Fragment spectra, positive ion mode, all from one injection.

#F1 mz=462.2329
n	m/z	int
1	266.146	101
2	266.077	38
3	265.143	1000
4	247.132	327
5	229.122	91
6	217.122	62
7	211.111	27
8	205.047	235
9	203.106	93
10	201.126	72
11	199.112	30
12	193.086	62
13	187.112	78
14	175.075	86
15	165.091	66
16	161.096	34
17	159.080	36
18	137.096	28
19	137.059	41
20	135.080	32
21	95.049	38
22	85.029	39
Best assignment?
Likely formula C21H32O10 ([M+NH4]+, ion C21H36NO10+). Confidence 0.97. RT = 1.2 min.
Fragment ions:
- m/z 137.059 C8H9O2+
- m/z 165.091 C10H13O2+
- m/z 175.075 C11H11O2+
- m/z 187.112 C13H15O+
- m/z 193.086 C11H13O3+
- m/z 201.126 C14H17O+
- m/z 203.106 C13H15O2+
- m/z 217.122 C14H17O2+
- m/z 229.122 C15H17O2+
- m/z 247.132 C15H19O3+
- m/z 265.143 C15H21O4+ (loss of C6H15NO6)
Chance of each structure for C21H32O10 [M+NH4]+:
- dihydrophaseic acid 4-O-glucoside, CC(C=CC1(O)C2(C)COC1(C)CC(OC1OC(CO)C(O)C(O)C1O)C2)=CC(=O)O 0.27
- CC1C2(OC3OC(CO)C(O)C(O)C3O)CC34CC(=O)OC3(CC(O)C4C)C1(C)CO2 0.05
- something else 0.68

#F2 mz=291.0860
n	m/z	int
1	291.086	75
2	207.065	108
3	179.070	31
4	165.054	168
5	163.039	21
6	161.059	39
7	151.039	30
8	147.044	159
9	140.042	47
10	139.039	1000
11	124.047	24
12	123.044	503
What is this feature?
[M+H]+ of epicatechin (C15H14O6); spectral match. Oc1cc(O)c2c(c1)OC(c1ccc(O)c(O)c1)C(O)C2 Ambiguous: 3`,4,4`,5,7-Pentahydroxyflavan (Oc1cc(O)c2c(c1)OC(c1ccc(O)c(O)c1)CC2O) fits too. RT = 1.3 min.
Fragment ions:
- m/z 123.044 C7H7O2+ (loss of C8H8O4)
- m/z 139.039 C7H7O3+ (loss of C8H8O3)
- m/z 147.044 C9H7O2+ (loss of C6H8O4)
- m/z 151.039 C8H7O3+ (loss of C7H8O3)
- m/z 161.059 C10H9O2+ (loss of C5H6O4)
- m/z 163.039 C9H7O3+ (loss of C6H8O3)
- m/z 165.054 C9H9O3+ (loss of C6H6O3)
- m/z 179.070 C10H11O3+ (loss of C5H4O3)
- m/z 207.065 C11H11O4+ (loss of C4H4O2)
- m/z 291.086 C15H15O6+ (precursor)

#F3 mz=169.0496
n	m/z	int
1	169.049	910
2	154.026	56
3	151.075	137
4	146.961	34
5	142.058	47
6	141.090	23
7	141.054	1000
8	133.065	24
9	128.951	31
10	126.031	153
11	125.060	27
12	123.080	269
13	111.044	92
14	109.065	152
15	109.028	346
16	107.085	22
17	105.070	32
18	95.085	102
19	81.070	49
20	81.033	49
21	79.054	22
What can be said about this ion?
Likely formula C8H8O4 ([M+H]+, ion C8H9O4+). Confidence 0.98. RT = 1.3 min.
Fragment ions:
- m/z 81.033 C5H5O+ (loss of C3H4O3)
- m/z 81.070 C6H9+ (loss of C2O4)
- m/z 109.028 C6H5O2+ (loss of C2H4O2)
- m/z 111.044 C6H7O2+ (loss of C2H2O2)
- m/z 126.031 C6H6O3+•
- m/z 141.054 C7H9O3+ (loss of CO)
- m/z 169.049 C8H9O4+ (precursor)
Chance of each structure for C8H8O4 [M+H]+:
- 2,6-Dimethoxyquinone, COC1=CC(=O)C=C(OC)C1=O 0.18
- 2,5-Dimethoxy-1,4-benzoquinone, COC1=CC(=O)C(OC)=CC1=O 0.14
- 4,5-dimethoxycyclohexa-3,5-diene-1,2-dione, COC1=CC(=O)C(=O)C=C1OC 0.05
- 3,5-dimethoxycyclohexa-3,5-diene-1,2-dione, COC1=CC(=O)C(=O)C(OC)=C1 0.04
- something else 0.59

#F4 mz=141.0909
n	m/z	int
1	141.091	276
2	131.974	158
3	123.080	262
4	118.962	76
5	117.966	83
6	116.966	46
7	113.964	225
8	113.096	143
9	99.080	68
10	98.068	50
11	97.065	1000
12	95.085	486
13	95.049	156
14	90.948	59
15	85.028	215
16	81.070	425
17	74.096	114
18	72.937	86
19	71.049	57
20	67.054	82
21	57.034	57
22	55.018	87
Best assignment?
Ion formula C8H13O2+; adduct and structure open. Confidence 1.00. RT = 1.3 min.
Fragment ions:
- m/z 55.018 C3H3O+ (loss of C5H10O)
- m/z 57.034 C3H5O+ (loss of C5H8O)
- m/z 67.054 C5H7+ (loss of C3H6O2)
- m/z 71.049 C4H7O+ (loss of C4H6O)
- m/z 81.070 C6H9+ (loss of C2H4O2)
- m/z 85.028 C4H5O2+ (loss of C4H8)
- m/z 95.049 C6H7O+ (loss of C2H6O)
- m/z 95.085 C7H11+ (loss of CH2O2)
- m/z 97.065 C6H9O+ (loss of C2H4O)
- m/z 99.080 C6H11O+ (loss of C2H2O)
- m/z 113.096 C7H13O+ (loss of CO)
- m/z 123.080 C8H11O+ (loss of H2O)
- m/z 141.091 C8H13O2+ (precursor)

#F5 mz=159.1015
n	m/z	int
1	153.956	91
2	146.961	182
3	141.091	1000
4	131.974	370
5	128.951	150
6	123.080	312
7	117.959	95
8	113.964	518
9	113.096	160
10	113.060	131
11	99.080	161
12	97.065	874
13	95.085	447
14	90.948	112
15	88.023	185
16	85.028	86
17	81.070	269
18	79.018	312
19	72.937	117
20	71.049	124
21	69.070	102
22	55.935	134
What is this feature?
Likely formula C8H14O3 ([M+H]+, ion C8H15O3+). Confidence 0.95. RT = 1.4 min.
Fragment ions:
- m/z 69.070 C5H9+ (loss of C3H6O3)
- m/z 71.049 C4H7O+ (loss of C4H8O2)
- m/z 79.018 C5H3O+ (loss of C3H12O2)
- m/z 81.070 C6H9+ (loss of C2H6O3)
- m/z 85.028 C4H5O2+ (loss of C4H10O)
- m/z 95.085 C7H11+ (loss of CH2O2 + H2O)
- m/z 97.065 C6H9O+ (loss of C2H6O2)
- m/z 99.080 C6H11O+ (loss of C2H4O2)
- m/z 113.060 C6H9O2+ (loss of C2H6O)
- m/z 113.096 C7H13O+ (loss of CH2O2)
- m/z 123.080 C8H11O+ (loss of 2 H2O)
- m/z 141.091 C8H13O2+ (loss of H2O)

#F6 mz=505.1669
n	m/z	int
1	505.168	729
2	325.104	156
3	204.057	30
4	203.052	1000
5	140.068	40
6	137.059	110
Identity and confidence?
C23H30O11, [M+Na]+: Hovetrichoside A or an isomer (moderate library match). COc1cc(C(CO)C(OC2OC(CO)C(O)C(O)C2O)c2ccc(O)c(OC)c2)ccc1O. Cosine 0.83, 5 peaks. RT = 1.4 min.
Fragment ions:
- m/z 137.059 C8H9O2+
- m/z 203.052 C6H12NaO6+
- m/z 325.104 C17H18NaO5+ (loss of C6H12O6)
- m/z 505.168 C23H30NaO11+ (precursor)

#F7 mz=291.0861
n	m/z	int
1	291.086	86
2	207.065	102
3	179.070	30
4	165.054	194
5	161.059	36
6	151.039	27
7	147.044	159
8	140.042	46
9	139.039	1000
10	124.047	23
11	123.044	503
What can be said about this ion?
Level 2: epicatechin | C15H14O6 | [M+H]+ | Oc1cc(O)c2c(c1)OC(c1ccc(O)c(O)c1)C(O)C2 Ambiguous: 3`,4,4`,5,7-Pentahydroxyflavan (Oc1cc(O)c2c(c1)OC(c1ccc(O)c(O)c1)CC2O) fits too. RT = 1.5 min.
Fragment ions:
- m/z 123.044 C7H7O2+ (loss of C8H8O4)
- m/z 139.039 C7H7O3+ (loss of C8H8O3)
- m/z 147.044 C9H7O2+ (loss of C6H8O4)
- m/z 151.039 C8H7O3+ (loss of C7H8O3)
- m/z 161.059 C10H9O2+ (loss of C5H6O4)
- m/z 165.054 C9H9O3+ (loss of C6H6O3)
- m/z 179.070 C10H11O3+ (loss of C5H4O3)
- m/z 207.065 C11H11O4+ (loss of C4H4O2)
- m/z 291.086 C15H15O6+ (precursor)

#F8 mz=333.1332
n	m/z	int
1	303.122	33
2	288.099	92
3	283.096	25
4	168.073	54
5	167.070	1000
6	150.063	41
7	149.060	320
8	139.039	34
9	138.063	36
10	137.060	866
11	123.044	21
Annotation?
Ion formula C18H21O6+; adduct and structure open. Confidence 1.00. RT = 1.5 min.
Fragment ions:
- m/z 137.060 C8H9O2+ (loss of C10H12O4)
- m/z 149.060 C9H9O2+ (loss of C9H12O4)
- m/z 167.070 C9H11O3+ (loss of C9H10O3)

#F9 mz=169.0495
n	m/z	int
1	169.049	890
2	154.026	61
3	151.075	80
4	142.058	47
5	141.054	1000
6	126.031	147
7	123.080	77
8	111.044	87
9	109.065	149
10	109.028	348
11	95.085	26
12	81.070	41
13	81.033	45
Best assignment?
Likely formula C8H8O4 ([M+H]+, ion C8H9O4+). Confidence 0.82. RT = 1.5 min.
Fragment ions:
- m/z 81.033 C5H5O+ (loss of C3H4O3)
- m/z 81.070 C6H9+ (loss of C2O4)
- m/z 109.028 C6H5O2+ (loss of C2H4O2)
- m/z 111.044 C6H7O2+ (loss of C2H2O2)
- m/z 126.031 C6H6O3+•
- m/z 141.054 C7H9O3+ (loss of CO)
- m/z 169.049 C8H9O4+ (precursor)
Chance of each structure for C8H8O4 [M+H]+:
- 2,6-Dimethoxyquinone, COC1=CC(=O)C=C(OC)C1=O 0.30
- 2,5-Dimethoxy-1,4-benzoquinone, COC1=CC(=O)C(OC)=CC1=O 0.17
- 4,5-dimethoxycyclohexa-3,5-diene-1,2-dione, COC1=CC(=O)C(=O)C=C1OC 0.09
- 3,5-dimethoxycyclohexa-3,5-diene-1,2-dione, COC1=CC(=O)C(=O)C(OC)=C1 0.05
- something else 0.39

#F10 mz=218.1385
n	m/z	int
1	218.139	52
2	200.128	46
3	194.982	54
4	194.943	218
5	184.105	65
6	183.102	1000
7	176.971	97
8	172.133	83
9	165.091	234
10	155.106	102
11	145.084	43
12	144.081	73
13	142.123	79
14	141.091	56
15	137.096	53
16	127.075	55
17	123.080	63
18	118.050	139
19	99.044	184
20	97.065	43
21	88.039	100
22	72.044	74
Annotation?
Ion formula C10H20NO4+; adduct and structure open. Confidence 1.00. RT = 1.6 min.
Fragment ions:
- m/z 97.065 C6H9O+ (loss of C4H11NO3)
- m/z 99.044 C5H7O2+ (loss of C5H13NO2)
- m/z 123.080 C8H11O+ (loss of C2H9NO3)
- m/z 127.075 C7H11O2+ (loss of C3H9NO2)
- m/z 137.096 C9H13O+ (loss of CH7NO3)
- m/z 141.091 C8H13O2+ (loss of C2H7NO2)
- m/z 155.106 C9H15O2+ (loss of CH5NO2)
- m/z 165.091 C10H13O2+ (loss of 2 H2O + NH3)
- m/z 172.133 C9H18NO2+ (loss of CH2O2)
- m/z 183.102 C10H15O3+ (loss of H2O + NH3)
- m/z 200.128 C10H18NO3+ (loss of H2O)
- m/z 218.139 C10H20NO4+ (precursor)

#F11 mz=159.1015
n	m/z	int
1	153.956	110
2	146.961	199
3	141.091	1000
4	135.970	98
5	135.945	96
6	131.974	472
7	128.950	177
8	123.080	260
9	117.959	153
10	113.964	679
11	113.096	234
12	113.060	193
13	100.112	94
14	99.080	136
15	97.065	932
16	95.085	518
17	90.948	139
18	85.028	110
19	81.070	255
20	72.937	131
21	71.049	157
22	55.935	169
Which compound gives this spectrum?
Likely formula C8H14O3 ([M+H]+, ion C8H15O3+). Confidence 0.95. RT = 1.6 min.
Fragment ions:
- m/z 71.049 C4H7O+ (loss of C4H8O2)
- m/z 81.070 C6H9+ (loss of C2H6O3)
- m/z 85.028 C4H5O2+ (loss of C4H10O)
- m/z 95.085 C7H11+ (loss of CH2O2 + H2O)
- m/z 97.065 C6H9O+ (loss of C2H6O2)
- m/z 99.080 C6H11O+ (loss of C2H4O2)
- m/z 113.060 C6H9O2+ (loss of C2H6O)
- m/z 113.096 C7H13O+ (loss of CH2O2)
- m/z 123.080 C8H11O+ (loss of 2 H2O)
- m/z 141.091 C8H13O2+ (loss of H2O)

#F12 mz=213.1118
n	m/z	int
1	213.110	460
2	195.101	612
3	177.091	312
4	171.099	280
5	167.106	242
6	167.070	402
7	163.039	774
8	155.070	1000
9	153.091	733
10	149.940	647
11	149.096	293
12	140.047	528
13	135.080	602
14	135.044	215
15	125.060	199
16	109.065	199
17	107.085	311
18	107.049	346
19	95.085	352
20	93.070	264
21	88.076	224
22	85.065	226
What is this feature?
Likely formula C11H16O4 ([M+H]+, ion C11H17O4+). Confidence 0.94. RT = 1.6 min.
Fragment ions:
- m/z 85.065 C5H9O+ (loss of C6H8O3)
- m/z 93.070 C7H9+ (loss of C4H8O4)
- m/z 95.085 C7H11+ (loss of C4H6O4)
- m/z 107.049 C7H7O+ (loss of C4H10O3)
- m/z 107.085 C8H11+ (loss of C3H6O4)
- m/z 109.065 C7H9O+ (loss of C4H8O3)
- m/z 125.060 C7H9O2+ (loss of C4H8O2)
- m/z 135.044 C8H7O2+ (loss of C3H10O2)
- m/z 135.080 C9H11O+ (loss of C2H6O3)
- m/z 140.047 C7H8O3+•
- m/z 149.096 C10H13O+ (loss of CH2O2 + H2O)
- m/z 153.091 C9H13O2+ (loss of C2H4O2)
- m/z 155.070 C8H11O3+ (loss of C3H6O)
- m/z 167.070 C9H11O3+ (loss of C2H6O)
- m/z 167.106 C10H15O2+ (loss of CH2O2)
- m/z 177.091 C11H13O2+ (loss of 2 H2O)
- m/z 195.101 C11H15O3+ (loss of H2O)
- m/z 213.110 C11H17O4+ (precursor)

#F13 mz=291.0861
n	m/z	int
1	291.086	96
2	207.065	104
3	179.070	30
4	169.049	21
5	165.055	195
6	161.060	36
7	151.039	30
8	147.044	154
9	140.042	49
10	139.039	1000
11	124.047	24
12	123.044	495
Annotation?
Neutral formula C15H14O6 ([M+H]+); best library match epicatechin, SMILES Oc1cc(O)c2c(c1)OC(c1ccc(O)c(O)c1)C(O)C2. Could also be 3`,4,4`,5,7-Pentahydroxyflavan (Oc1cc(O)c2c(c1)OC(c1ccc(O)c(O)c1)CC2O). RT = 1.6 min.
Fragment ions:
- m/z 123.044 C7H7O2+ (loss of C8H8O4)
- m/z 139.039 C7H7O3+ (loss of C8H8O3)
- m/z 147.044 C9H7O2+ (loss of C6H8O4)
- m/z 151.039 C8H7O3+ (loss of C7H8O3)
- m/z 161.060 C10H9O2+ (loss of C5H6O4)
- m/z 165.055 C9H9O3+ (loss of C6H6O3)
- m/z 169.049 C8H9O4+ (loss of C7H6O2)
- m/z 179.070 C10H11O3+ (loss of C5H4O3)
- m/z 207.065 C11H11O4+ (loss of C4H4O2)
- m/z 291.086 C15H15O6+ (precursor)

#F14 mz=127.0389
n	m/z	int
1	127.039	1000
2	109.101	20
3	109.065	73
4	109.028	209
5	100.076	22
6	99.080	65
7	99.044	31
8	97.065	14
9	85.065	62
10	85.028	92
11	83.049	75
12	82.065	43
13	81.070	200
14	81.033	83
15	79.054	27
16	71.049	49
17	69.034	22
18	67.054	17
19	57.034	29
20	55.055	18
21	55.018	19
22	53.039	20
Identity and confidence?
Ion formula C6H7O3+; adduct and structure open. Confidence 1.00. RT = 1.7 min.
Fragment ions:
- m/z 53.039 C4H5+ (loss of C2H2O3)
- m/z 55.018 C3H3O+ (loss of C3H4O2)
- m/z 55.055 C4H7+ (loss of C2O3)
- m/z 57.034 C3H5O+ (loss of C3H2O2)
- m/z 69.034 C4H5O+ (loss of C2H2O2)
- m/z 71.049 C4H7O+ (loss of C2O2)
- m/z 81.033 C5H5O+ (loss of CH2O2)
- m/z 83.049 C5H7O+ (loss of CO2)
- m/z 85.028 C4H5O2+ (loss of C2H2O)
- m/z 99.044 C5H7O2+ (loss of CO)
- m/z 109.028 C6H5O2+ (loss of H2O)
- m/z 127.039 C6H7O3+ (precursor)

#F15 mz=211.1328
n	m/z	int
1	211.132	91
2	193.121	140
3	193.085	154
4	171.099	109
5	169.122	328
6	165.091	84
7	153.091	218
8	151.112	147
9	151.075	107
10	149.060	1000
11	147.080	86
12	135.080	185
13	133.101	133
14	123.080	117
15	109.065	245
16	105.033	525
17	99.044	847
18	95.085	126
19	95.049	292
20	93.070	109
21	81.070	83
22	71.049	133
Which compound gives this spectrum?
Ion formula C12H19O3+; adduct and structure open. Confidence 1.00. RT = 1.7 min.
Fragment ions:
- m/z 71.049 C4H7O+ (loss of C8H12O2)
- m/z 81.070 C6H9+ (loss of C6H10O3)
- m/z 93.070 C7H9+ (loss of C5H10O3)
- m/z 95.049 C6H7O+ (loss of C6H12O2)
- m/z 95.085 C7H11+ (loss of C5H8O3)
- m/z 99.044 C5H7O2+ (loss of C7H12O)
- m/z 105.033 C7H5O+ (loss of C5H14O2)
- m/z 109.065 C7H9O+ (loss of C5H10O2)
- m/z 123.080 C8H11O+ (loss of C4H8O2)
- m/z 133.101 C10H13+ (loss of C2H6O3)
- m/z 135.080 C9H11O+ (loss of C3H8O2)
- m/z 147.080 C10H11O+ (loss of C2H8O2)
- m/z 149.060 C9H9O2+ (loss of C3H10O)
- m/z 151.075 C9H11O2+ (loss of C3H8O)
- m/z 151.112 C10H15O+ (loss of C2H4O2)
- m/z 153.091 C9H13O2+ (loss of C3H6O)
- m/z 165.091 C10H13O2+ (loss of C2H6O)
- m/z 169.122 C10H17O2+ (loss of C2H2O)
- m/z 211.132 C12H19O3+ (precursor)

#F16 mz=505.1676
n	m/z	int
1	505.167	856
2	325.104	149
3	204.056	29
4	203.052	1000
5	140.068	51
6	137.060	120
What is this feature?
Formula C23H30O11, ion [M+Na]+. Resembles Hovetrichoside A (Oc1ccc(C(CO)C(OC2OC(CO)C(O)C(O)C2O)c2ccc(O)c(OC)c2)cc1OC) but not peak for peak; possibly an isomer. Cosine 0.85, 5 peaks. RT = 1.7 min.
Fragment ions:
- m/z 137.060 C8H9O2+
- m/z 203.052 C6H12NaO6+
- m/z 325.104 C17H18NaO5+ (loss of C6H12O6)
- m/z 505.167 C23H30NaO11+ (precursor)

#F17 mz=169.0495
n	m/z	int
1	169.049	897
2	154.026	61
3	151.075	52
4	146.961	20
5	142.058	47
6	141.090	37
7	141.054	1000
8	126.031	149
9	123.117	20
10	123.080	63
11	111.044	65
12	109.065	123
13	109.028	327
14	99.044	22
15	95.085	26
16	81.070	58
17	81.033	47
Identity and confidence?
Likely formula C8H8O4 ([M+H]+, ion C8H9O4+). Confidence 0.82. RT = 1.7 min.
Fragment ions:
- m/z 81.033 C5H5O+ (loss of C3H4O3)
- m/z 81.070 C6H9+ (loss of C2O4)
- m/z 109.028 C6H5O2+ (loss of C2H4O2)
- m/z 111.044 C6H7O2+ (loss of C2H2O2)
- m/z 126.031 C6H6O3+•
- m/z 141.054 C7H9O3+ (loss of CO)
- m/z 169.049 C8H9O4+ (precursor)
Chance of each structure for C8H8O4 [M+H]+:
- 2,6-Dimethoxyquinone, COC1=CC(=O)C=C(OC)C1=O 0.30
- 2,5-Dimethoxy-1,4-benzoquinone, COC1=CC(=O)C(OC)=CC1=O 0.17
- 4,5-dimethoxycyclohexa-3,5-diene-1,2-dione, COC1=CC(=O)C(=O)C=C1OC 0.09
- 3,5-dimethoxycyclohexa-3,5-diene-1,2-dione, COC1=CC(=O)C(=O)C(OC)=C1 0.05
- something else 0.39

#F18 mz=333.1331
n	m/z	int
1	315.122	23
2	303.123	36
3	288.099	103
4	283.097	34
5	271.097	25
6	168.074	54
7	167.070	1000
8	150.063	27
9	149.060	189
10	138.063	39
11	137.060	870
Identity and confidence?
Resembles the [M+H]+ spectrum of Epiafzelechin Trimethyl Ether (COc1ccc(C2Oc3cc(OC)cc(OC)c3CC2O)cc1, m/z 317.1384); the precursor differs by +O. 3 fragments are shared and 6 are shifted. So [M+H]+ of C18H20O6. The scaffold is a hypothesis. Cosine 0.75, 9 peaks. RT = 1.7 min.
Fragment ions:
- m/z 137.060 C8H9O2+ (loss of C10H12O4)
- m/z 167.070 C9H11O3+ (loss of C9H10O3)

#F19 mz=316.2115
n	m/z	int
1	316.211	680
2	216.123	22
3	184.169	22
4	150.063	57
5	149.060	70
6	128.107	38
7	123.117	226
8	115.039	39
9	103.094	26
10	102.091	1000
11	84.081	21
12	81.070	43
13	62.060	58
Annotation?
Likely formula C16H29NO5 ([M+H]+, ion C16H30NO5+). Confidence 0.90. RT = 1.7 min.
Fragment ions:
- m/z 62.060 C2H8NO+
- m/z 81.070 C6H9+
- m/z 102.091 C5H12NO+
- m/z 123.117 C9H15+ (loss of C7H15NO5)
- m/z 149.060 C9H9O2+ (loss of C7H21NO3)
- m/z 316.211 C16H30NO5+ (precursor)
Chance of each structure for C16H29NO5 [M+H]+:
- COC(=O)CCC(=O)OCCN1C(C)(C)CC(O)CC1(C)C 0.11
- CC1(C)CC(OC(=O)CCCC(=O)O)CC(C)(C)N1CCO (in silico) 0.03
- COC(=O)CCC(=O)OC1CC(C)(C)N(CCO)C(C)(C)C1 (in silico) 0.03
- something else 0.83

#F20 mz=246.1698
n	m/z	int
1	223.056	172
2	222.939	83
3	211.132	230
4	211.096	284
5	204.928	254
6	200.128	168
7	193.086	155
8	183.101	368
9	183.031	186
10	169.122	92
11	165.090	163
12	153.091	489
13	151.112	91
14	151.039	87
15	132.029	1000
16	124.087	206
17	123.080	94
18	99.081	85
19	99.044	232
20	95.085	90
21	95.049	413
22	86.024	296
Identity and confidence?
Ion formula C12H24NO4+; adduct and structure open. Confidence 0.99. RT = 1.7 min.
Fragment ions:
- m/z 95.049 C6H7O+ (loss of C6H17NO3)
- m/z 95.085 C7H11+ (loss of C5H13NO4)
- m/z 99.044 C5H7O2+ (loss of C7H17NO2)
- m/z 99.081 C6H11O+ (loss of C6H13NO3)
- m/z 123.080 C8H11O+ (loss of C4H13NO3)
- m/z 151.112 C10H15O+ (loss of C2H9NO3)
- m/z 153.091 C9H13O2+ (loss of C3H11NO2)
- m/z 165.090 C10H13O2+ (loss of C2H11NO2)
- m/z 169.122 C10H17O2+ (loss of C2H7NO2)
- m/z 183.101 C10H15O3+ (loss of C2H9NO)
- m/z 200.128 C10H18NO3+ (loss of C2H6O)
- m/z 211.132 C12H19O3+ (loss of H2O + NH3)

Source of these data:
Source given for the study: built environment
Instrument: Q Exactive
Study design: Surfaces in office, research and teaching buildings were swabbed to profile the chemical makeup of the built environment. The design compares building types and surface materials, with blanks, pooled QC and standards as controls.
Extract: 50% ethanol
Method: C18 positive ESI Q Exactive Plus
Project: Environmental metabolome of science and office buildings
Keywords: built environment
